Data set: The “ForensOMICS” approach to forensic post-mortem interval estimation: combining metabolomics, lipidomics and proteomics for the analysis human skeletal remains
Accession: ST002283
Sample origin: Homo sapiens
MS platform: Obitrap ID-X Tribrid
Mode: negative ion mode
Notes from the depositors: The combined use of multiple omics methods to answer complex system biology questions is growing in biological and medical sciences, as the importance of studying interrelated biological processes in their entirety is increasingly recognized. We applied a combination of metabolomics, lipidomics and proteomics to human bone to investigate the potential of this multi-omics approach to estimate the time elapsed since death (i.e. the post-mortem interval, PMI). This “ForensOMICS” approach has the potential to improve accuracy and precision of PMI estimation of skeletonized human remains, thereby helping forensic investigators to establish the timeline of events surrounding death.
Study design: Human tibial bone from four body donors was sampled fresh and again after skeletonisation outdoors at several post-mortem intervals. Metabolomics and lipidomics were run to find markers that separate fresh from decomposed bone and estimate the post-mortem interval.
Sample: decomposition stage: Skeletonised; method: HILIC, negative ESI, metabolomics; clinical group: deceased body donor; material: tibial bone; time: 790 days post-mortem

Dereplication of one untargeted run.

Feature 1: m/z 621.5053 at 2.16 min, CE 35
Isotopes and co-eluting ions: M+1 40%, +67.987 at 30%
299.258 100 C18H35O3-
319.224 6
321.239 5
621.505 62 C36H70NaO6- (precursor)
Interpretation: Composition C36H70NaO6-; not identified further. This ion alone may not settle the call. Estimated probability 0.97.

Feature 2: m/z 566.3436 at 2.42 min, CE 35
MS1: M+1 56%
115.984 27
156.998 29
263.017 28
281.247 100 C18H33O2-
386.675 29
413.054 28
506.324 78 C25H49NO7P- (loss of C2H4O2)
Interpretation: Fragments are those of a lysophosphatidylcholine. Mass fits LPC 18:1, C26H52NO7P, as [M+HCOO]-.

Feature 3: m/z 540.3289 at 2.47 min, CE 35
94.113 36
126.086 41
191.096 37
222.122 38
240.008 43
255.232 100 C16H31O2-
480.307 91 C23H47NO7P- (loss of C2H4O2)
Interpretation: lysophosphatidylcholine; LPC 16:0; C24H50NO7P; [M+HCOO]-.

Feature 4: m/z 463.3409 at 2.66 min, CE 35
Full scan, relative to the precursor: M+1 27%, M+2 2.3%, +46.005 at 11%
123.044 4
136.052 5
419.351 100 C27H47O3- (loss of CO2)
Interpretation: Composition C28H47O5-; not identified further. Class: Prenol lipids. Estimated probability 0.98.

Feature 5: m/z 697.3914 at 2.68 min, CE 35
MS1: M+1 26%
102.014 10
143.107 14 C8H15O2-
143.834 13
151.109 11
216.190 13
241.010 15 C6H10O8P-
255.231 28 C16H31O2-
336.665 13
337.187 13 C15H29O8-
460.103 11
619.693 14
626.038 15
697.390 100 C33H62O13P- (precursor)
Interpretation: Fragments are those of a phosphatidylinositol. Mass fits PI 8:0_16:0, C33H63O13P, as [M-H]-.

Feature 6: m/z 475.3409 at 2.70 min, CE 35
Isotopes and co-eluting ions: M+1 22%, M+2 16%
105.086 6
165.055 51 C9H9O3-
189.156 5
209.045 11 C10H9O5-
216.826 7
242.872 5
315.995 5
366.306 5
381.316 5 C27H41O- (loss of C2H6O4)
429.337 6 C28H45O3- (loss of CH2O2)
475.341 100 C29H47O5- (precursor)
Interpretation: Composition C29H47O5-; not identified further. Estimated probability 0.99.

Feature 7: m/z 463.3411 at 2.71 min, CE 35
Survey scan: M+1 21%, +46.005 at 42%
78.083 3
128.033 3
136.052 7
171.867 4
174.955 7
317.320 3
419.351 100 C27H47O3- (loss of CO2)
442.115 3
Interpretation: Composition C28H47O5-; not identified further. Estimated probability 0.93.

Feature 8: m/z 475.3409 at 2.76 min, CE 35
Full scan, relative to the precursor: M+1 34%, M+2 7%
68.089 2
129.858 2
136.052 2
137.060 8 C8H9O2-
165.055 47 C9H9O3-
178.026 3
181.050 5 C9H9O4-
209.044 15 C10H9O5-
291.238 2
328.279 2
328.937 2
382.074 2
475.341 100 C29H47O5- (precursor)
Interpretation: Composition C29H47O5-; not identified further. Estimated probability 0.99.

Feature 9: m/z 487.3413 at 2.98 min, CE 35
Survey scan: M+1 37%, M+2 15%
149.060 84 C9H9O2-
177.055 91 C10H9O3-
247.922 15
279.052 15
300.316 16
312.365 17
400.332 41
415.356 43 C28H47O2- (loss of C2O3)
443.349 34 C29H47O3- (loss of CO2)
487.342 100 C30H47O5- (precursor)
Interpretation: C30H47O5-; most likely C30H48O5 as [M-H]-. No structure assigned. Class: Prenol lipids. Estimated probability 0.97.

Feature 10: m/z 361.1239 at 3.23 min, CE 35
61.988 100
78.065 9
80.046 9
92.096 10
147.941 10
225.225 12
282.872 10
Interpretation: No annotation.

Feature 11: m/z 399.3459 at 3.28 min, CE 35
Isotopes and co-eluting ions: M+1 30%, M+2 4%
72.993 5 C2HO3-
75.008 8 C2H3O3-
152.845 1
207.142 1
272.017 1
319.219 1
323.330 2 C22H43O- (loss of C2H4O3)
353.340 2 C23H45O2- (loss of CH2O2)
393.449 1
399.346 100 C24H47O4- (precursor)
Interpretation: Composition C24H47O4-; not identified further. Estimated probability 0.96.

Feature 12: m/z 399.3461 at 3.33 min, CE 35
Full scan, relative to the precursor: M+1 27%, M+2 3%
72.993 3 C2HO3-
75.008 8 C2H3O3-
323.330 2 C22H43O- (loss of C2H4O3)
353.341 2 C23H45O2- (loss of CH2O2)
399.346 100 C24H47O4- (precursor)
Interpretation: Composition C24H47O4-; not identified further. Estimated probability 0.96.

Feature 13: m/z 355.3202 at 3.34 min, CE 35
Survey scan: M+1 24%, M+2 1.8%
162.069 2
175.828 2
309.315 49 C21H41O- (loss of CH2O2)
355.320 100 C22H43O3- (precursor)
Interpretation: Composition C22H43O3-; not identified further. Class: Fatty Acyls. Estimated probability 0.98.

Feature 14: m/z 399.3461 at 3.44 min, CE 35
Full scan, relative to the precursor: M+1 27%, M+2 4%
72.993 4 C2HO3-
75.008 8 C2H3O3-
323.330 2 C22H43O- (loss of C2H4O3)
353.341 2 C23H45O2- (loss of CH2O2)
399.346 100 C24H47O4- (precursor)
Interpretation: Composition C24H47O4-; not identified further. Estimated probability 0.96.

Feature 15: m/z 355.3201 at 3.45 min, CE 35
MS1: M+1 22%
82.956 3
199.106 4
309.279 21 C20H37O2- (loss of C2H6O)
309.315 44 C21H41O- (loss of CH2O2)
355.320 100 C22H43O3- (precursor)
Interpretation: Composition C22H43O3-; not identified further. Class: Fatty Acyls. Estimated probability 0.95.

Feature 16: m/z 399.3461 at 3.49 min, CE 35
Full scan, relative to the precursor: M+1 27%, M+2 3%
72.993 4 C2HO3-
75.008 7 C2H3O3-
104.969 1
107.099 1
116.077 1
122.910 1
203.939 1
323.330 2 C22H43O- (loss of C2H4O3)
353.340 2 C23H45O2- (loss of CH2O2)
379.344 1
399.346 100 C24H47O4- (precursor)
Interpretation: Composition C24H47O4-; not identified further. Estimated probability 0.96.

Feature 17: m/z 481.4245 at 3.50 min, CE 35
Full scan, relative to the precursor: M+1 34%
303.036 5
354.660 5
373.723 5
419.424 42 C29H55O- (loss of CH2O3)
463.414 21 C30H55O3- (loss of H2O)
481.425 100 C30H57O4- (precursor)
Interpretation: Composition C30H57O4-; not identified further. Class: Fatty Acyls. Estimated probability 0.97.
Ranked candidates for C30H58O4 [M-H]-: 26% Equisetolic acid, O=C(O)CCCCCCCCCCCCCCCCCCCCCCCCCCCCC(=O)O; 17% 13,14-Dimethyloctacosanedioic acid, CC(CCCCCCCCCCCCCC(=O)O)C(C)CCCCCCCCCCCC(=O)O; 10% 2-ethyl-2,3-dihexylhexadecanedioic acid, CCCCCCC(CCCCCCCCCCCCC(=O)O)C(CC)(CCCCCC)C(=O)O; 47% not listed

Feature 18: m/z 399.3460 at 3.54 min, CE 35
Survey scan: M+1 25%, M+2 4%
72.993 4 C2HO3-
75.008 9 C2H3O3-
75.894 1
89.062 1
295.795 1
323.329 1 C22H43O- (loss of C2H4O3)
327.289 1 C20H39O3- (loss of C4H8O)
353.341 2 C23H45O2- (loss of CH2O2)
365.731 1
369.978 1
399.346 100 C24H47O4- (precursor)
Interpretation: Composition C24H47O4-; not identified further. Estimated probability 0.96.

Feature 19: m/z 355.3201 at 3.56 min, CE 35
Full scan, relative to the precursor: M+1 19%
98.136 6
309.280 6 C20H37O2- (loss of C2H6O)
309.315 59 C21H41O- (loss of CH2O2)
341.920 6
348.152 6
355.320 100 C22H43O3- (precursor)
Interpretation: Composition C22H43O3-; not identified further. Class: Fatty Acyls. Estimated probability 0.96.

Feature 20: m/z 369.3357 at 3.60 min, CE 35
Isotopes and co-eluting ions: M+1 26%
147.139 2
164.926 6
174.955 2
254.925 2
321.314 3 C22H41O- (loss of CH4O2)
323.330 45 C22H43O- (loss of CH2O2)
369.336 100 C23H45O3- (precursor)
Interpretation: Composition C23H45O3-; not identified further. Class: Fatty Acyls. Estimated probability 1.00.

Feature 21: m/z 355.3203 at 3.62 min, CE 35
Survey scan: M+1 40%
80.999 7
126.044 5
278.142 7
309.315 41 C21H41O- (loss of CH2O2)
355.320 100 C22H43O3- (precursor)
Interpretation: Composition C22H43O3-; not identified further. Class: Fatty Acyls. Estimated probability 0.91.

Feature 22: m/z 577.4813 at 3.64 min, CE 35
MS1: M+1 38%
111.073 2
174.955 5
183.101 4 C10H15O3-
183.138 4 C11H19O2-
195.138 3 C12H19O2-
199.794 3
256.921 3
277.216 11 C18H29O2-
281.247 9 C18H33O2-
295.226 41 C18H31O3-
297.242 4 C18H33O3-
299.258 19 C18H35O3-
304.912 5
344.896 2
409.233 2
419.369 3 C24H51O5-
453.676 3
577.481 100 C36H65O5- (precursor)
Interpretation: Composition C36H65O5-; not identified further. Class: Fatty Acyls. Estimated probability 0.97.

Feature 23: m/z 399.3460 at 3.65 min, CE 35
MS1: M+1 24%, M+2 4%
72.992 5 C2HO3-
75.008 9 C2H3O3-
206.933 2
232.849 1
276.120 2
305.008 1
323.329 3 C22H43O- (loss of C2H4O3)
399.346 100 C24H47O4- (precursor)
Interpretation: Composition C24H47O4-; not identified further. Class: Fatty Acyls. Estimated probability 1.00.

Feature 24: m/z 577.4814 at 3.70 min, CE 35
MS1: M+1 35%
120.954 5
156.853 5
171.101 5 C9H15O3-
245.267 5
277.216 17 C18H29O2-
281.247 14 C18H33O2-
295.227 39 C18H31O3-
297.242 6 C18H33O3-
299.257 13 C18H35O3-
304.913 8
577.481 100 C36H65O5- (precursor)
Interpretation: Composition C36H65O5-; not identified further. Class: Fatty Acyls. Estimated probability 0.97.

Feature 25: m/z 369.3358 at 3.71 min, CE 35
70.937 3
103.859 3
136.932 4
157.859 3
164.926 7
186.938 5
227.769 4
286.848 4
323.331 48 C22H43O- (loss of CH2O2)
325.095 5
369.336 100 C23H45O3- (precursor)
Interpretation: Composition C23H45O3-; not identified further. Class: Fatty Acyls. Estimated probability 0.92.

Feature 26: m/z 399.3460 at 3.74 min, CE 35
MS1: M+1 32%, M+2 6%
72.993 4 C2HO3-
75.008 10 C2H3O3-
105.123 2
106.861 2
182.885 2
316.335 2
323.331 3 C22H43O- (loss of C2H4O3)
353.340 2 C23H45O2- (loss of CH2O2)
399.346 100 C24H47O4- (precursor)
Interpretation: Composition C24H47O4-; not identified further. Estimated probability 0.96.

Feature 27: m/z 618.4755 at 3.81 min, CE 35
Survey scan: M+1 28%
101.009 4
287.187 4
350.235 26 C17H36NO4S-
392.246 9 C19H38NO5S-
480.297 5
482.297 5
507.413 4
572.344 9
618.476 100 C34H68NO6S- (precursor)
Interpretation: C34H68NO6S-; most likely C34H69NO6S as [M-H]-. No structure assigned. Class: Fatty Acyls. Estimated probability 0.94.
Ranked candidates for C34H69NO6S [M-H]-: 39% Sulfobacin A, CC(C)CCCCCCCCCCCC(O)CC(=O)NC(CS(=O)(=O)O)C(O)CCCCCCCCCCCC(C)C; 61% not listed

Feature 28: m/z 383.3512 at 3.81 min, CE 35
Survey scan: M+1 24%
335.330 2 C23H43O- (loss of CH4O2)
337.346 45 C23H45O- (loss of CH2O2)
383.351 100 C24H47O3- (precursor)
Interpretation: Composition C24H47O3-; not identified further. Class: Fatty Acyls. Estimated probability 1.00.

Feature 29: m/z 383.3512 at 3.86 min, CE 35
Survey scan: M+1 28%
335.330 3 C23H43O- (loss of CH4O2)
337.346 45 C23H45O- (loss of CH2O2)
383.351 100 C24H47O3- (precursor)
Interpretation: Composition C24H47O3-; not identified further. Class: Fatty Acyls. Estimated probability 1.00.
